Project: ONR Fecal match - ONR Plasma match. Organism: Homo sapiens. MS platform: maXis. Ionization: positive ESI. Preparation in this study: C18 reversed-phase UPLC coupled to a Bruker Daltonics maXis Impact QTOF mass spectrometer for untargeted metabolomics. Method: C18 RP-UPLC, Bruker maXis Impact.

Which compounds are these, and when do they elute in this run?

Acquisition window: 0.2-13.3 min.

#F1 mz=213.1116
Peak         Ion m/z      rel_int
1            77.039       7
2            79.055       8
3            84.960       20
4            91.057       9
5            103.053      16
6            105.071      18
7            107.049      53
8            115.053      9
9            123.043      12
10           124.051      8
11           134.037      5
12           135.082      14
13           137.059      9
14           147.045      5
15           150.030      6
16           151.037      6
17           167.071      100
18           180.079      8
C11H17O4+; most likely C11H16O4 as [M+H]+. No structure assigned. Confidence 0.98. RT 186 s.
Annotated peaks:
77.039 = C6H5+
79.055 = C6H7+
105.071 = C8H9+
107.049 = C7H7O+
123.043 = C7H7O2+
135.082 = C9H11O+
137.059 = C8H9O2+
147.045 = C9H7O2+
167.071 = C9H11O3+

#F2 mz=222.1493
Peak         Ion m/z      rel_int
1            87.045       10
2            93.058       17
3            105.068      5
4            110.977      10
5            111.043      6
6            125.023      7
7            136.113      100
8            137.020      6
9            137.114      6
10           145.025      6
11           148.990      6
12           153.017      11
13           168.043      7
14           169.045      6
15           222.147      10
Composition C13H20NO2+; not identified further. Confidence 0.95. RT 173 s.
Annotated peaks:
87.045 = C4H7O2+
111.043 = C6H7O2+
136.113 = C9H14N+

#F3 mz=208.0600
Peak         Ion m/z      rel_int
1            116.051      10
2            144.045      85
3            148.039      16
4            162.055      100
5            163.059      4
C10H10NO4+; most likely C10H9NO4 as [M+H]+. No structure assigned. Confidence 0.98. RT 50 s.
Possible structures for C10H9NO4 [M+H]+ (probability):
2-(7-hydroxy-2-oxo-1,3-dihydroindol-3-yl)acetic acid, O=C(O)CC1C(=O)Nc2c(O)cccc21, p=14%
2-(6-hydroxy-2-oxo-1,3-dihydroindol-3-yl)acetic acid, O=C(O)CC1C(=O)Nc2cc(O)ccc21, p=5%
2-(5-hydroxy-2-oxo-1,3-dihydroindol-3-yl)acetic acid, O=C(O)CC1C(=O)Nc2ccc(O)cc21 (in silico), p=3%
none of these, p=78%
Annotated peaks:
144.045 = C9H6NO+
148.039 = C8H6NO2+
162.055 = C9H8NO2+

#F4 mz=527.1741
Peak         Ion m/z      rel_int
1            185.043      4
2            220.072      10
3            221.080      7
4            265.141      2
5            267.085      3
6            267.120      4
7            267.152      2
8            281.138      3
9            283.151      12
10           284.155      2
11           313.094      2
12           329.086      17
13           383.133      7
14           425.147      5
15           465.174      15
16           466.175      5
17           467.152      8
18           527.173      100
C22H32NaO13+; most likely C22H32O13 as [M+Na]+. No structure assigned. Confidence 0.94. RT 204 s.
Possible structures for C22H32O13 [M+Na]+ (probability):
COc1cc(CCO)cc(OC)c1OC1OC(COC(=O)CC(C)(O)CC(=O)O)C(O)C(O)C1O (in silico), p=10%
COc1cc(CC(O)CO)ccc1OC1OC(COC(=O)CC(C)(O)CC(=O)O)C(O)C(O)C1O (in silico), p=4%
none of these, p=86%
Annotated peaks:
185.043 = C6H10NaO5+
265.141 = C13H22NaO4+
267.085 = C11H16NaO6+
267.120 = C12H20NaO5+
313.094 = C14H17O8+
465.174 = C21H30NaO10+
467.152 = C20H28NaO11+
527.173 = C22H32NaO13+ precursor

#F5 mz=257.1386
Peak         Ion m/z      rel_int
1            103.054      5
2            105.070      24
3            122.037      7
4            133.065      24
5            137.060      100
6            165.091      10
C13H21O5+; most likely C13H20O5 as [M+H]+. No structure assigned. Confidence 0.99. RT 193 s.
Possible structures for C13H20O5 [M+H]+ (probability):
2-[4-(3-Hydroxypropyl)-2-methoxyphenoxy]-1,3-propanediol, COc1cc(CCCO)ccc1OC(CO)CO, p=50%
none of these, p=50%
Annotated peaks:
103.054 = C8H7+
105.070 = C8H9+
133.065 = C9H9O+
137.060 = C8H9O2+
165.091 = C10H13O2+

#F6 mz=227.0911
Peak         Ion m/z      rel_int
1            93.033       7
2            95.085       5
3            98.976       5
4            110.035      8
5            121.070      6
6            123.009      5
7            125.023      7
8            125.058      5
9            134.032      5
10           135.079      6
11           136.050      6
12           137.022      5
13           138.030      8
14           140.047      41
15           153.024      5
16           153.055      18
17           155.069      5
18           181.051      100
C11H15O5+; most likely C11H14O5 as [M+H]+. No structure assigned. Confidence 0.95. RT 198 s.
Possible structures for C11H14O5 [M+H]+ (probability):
COc1cc(C(=O)CCO)cc(OC)c1O, p=49%
3-hydroxy-1-(3-hydroxy-4,5-dimethoxyphenyl)propan-1-one, COc1cc(C(=O)CCO)cc(O)c1OC, p=4%
none of these, p=47%
Annotated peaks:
93.033 = C6H5O+
95.085 = C7H11+
125.023 = C6H5O3+
153.055 = C8H9O3+
181.051 = C9H9O4+

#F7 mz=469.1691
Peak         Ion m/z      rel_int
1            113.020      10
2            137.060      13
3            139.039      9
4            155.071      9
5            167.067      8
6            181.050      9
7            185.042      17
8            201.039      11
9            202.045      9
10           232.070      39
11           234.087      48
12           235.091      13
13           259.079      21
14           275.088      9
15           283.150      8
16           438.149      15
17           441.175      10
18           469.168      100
C20H30NaO11+; most likely C20H30O11 as [M+Na]+. No structure assigned. Confidence 0.90. RT 204 s.
Possible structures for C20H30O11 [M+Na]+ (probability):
COc1cc(C=CCO)cc(OC)c1OC(CO)COC1OC(CO)C(O)C(O)C1O, p=41%
none of these, p=59%
Annotated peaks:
113.020 = C3H6NaO3+
137.060 = C8H9O2+
139.039 = C7H7O3+
155.071 = C8H11O3+
167.067 = C7H12NaO3+
181.050 = C9H9O4+
185.042 = C6H10NaO5+
259.079 = C9H16NaO7+
275.088 = C13H16NaO5+
441.175 = C19H30NaO10+
469.168 = C20H30NaO11+ precursor

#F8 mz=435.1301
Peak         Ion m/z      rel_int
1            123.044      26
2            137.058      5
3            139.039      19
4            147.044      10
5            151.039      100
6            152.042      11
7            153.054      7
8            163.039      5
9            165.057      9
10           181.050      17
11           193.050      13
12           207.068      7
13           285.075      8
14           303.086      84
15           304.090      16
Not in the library, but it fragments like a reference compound (OCC1OC(Oc2cc(O)c3c(c2)OC(c2ccc(O)c(O)c2)C(O)C3)C(O)C1O) offset by +12.0000 = +C. That gives C21H22O10 ([M+H]+). Treat the relationship as a lead only. RT 199 s.
Annotated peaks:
123.044 = C7H7O2+
139.039 = C7H7O3+
147.044 = C9H7O2+
151.039 = C8H7O3+
153.054 = C8H9O3+
163.039 = C9H7O3+
165.057 = C9H9O3+
181.050 = C9H9O4+
193.050 = C10H9O4+
207.068 = C11H11O4+
285.075 = C16H13O5+
303.086 = C16H15O6+

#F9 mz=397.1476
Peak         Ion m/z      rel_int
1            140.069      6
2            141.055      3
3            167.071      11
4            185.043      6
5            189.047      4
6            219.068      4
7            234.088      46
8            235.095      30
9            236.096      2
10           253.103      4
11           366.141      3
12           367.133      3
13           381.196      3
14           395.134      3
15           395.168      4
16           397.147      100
C17H26NaO9+; most likely C17H26O9 as [M+Na]+. No structure assigned. Confidence 0.94. RT 186 s.
Possible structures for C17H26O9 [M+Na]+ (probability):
Dihydrosyringin, COc1cc(CCCO)cc(OC)c1OC1OC(CO)C(O)C(O)C1O, p=41%
none of these, p=59%
Annotated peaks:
141.055 = C7H9O3+
167.071 = C9H11O3+
185.043 = C6H10NaO5+
235.095 = C11H16NaO4+
397.147 = C17H26NaO9+ precursor

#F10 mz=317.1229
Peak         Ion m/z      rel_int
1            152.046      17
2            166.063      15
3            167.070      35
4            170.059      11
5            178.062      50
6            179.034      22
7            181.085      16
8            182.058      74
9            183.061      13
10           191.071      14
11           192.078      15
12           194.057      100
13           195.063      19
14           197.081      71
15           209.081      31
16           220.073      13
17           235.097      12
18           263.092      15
C14H21O8+; most likely C14H20O8 as [M+H]+. No structure assigned. Confidence 0.94. RT 188 s.
Annotated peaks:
167.070 = C9H11O3+
181.085 = C10H13O3+
191.071 = C11H11O3+
197.081 = C10H13O4+
209.081 = C11H13O4+
235.097 = C13H15O4+
263.092 = C14H15O5+
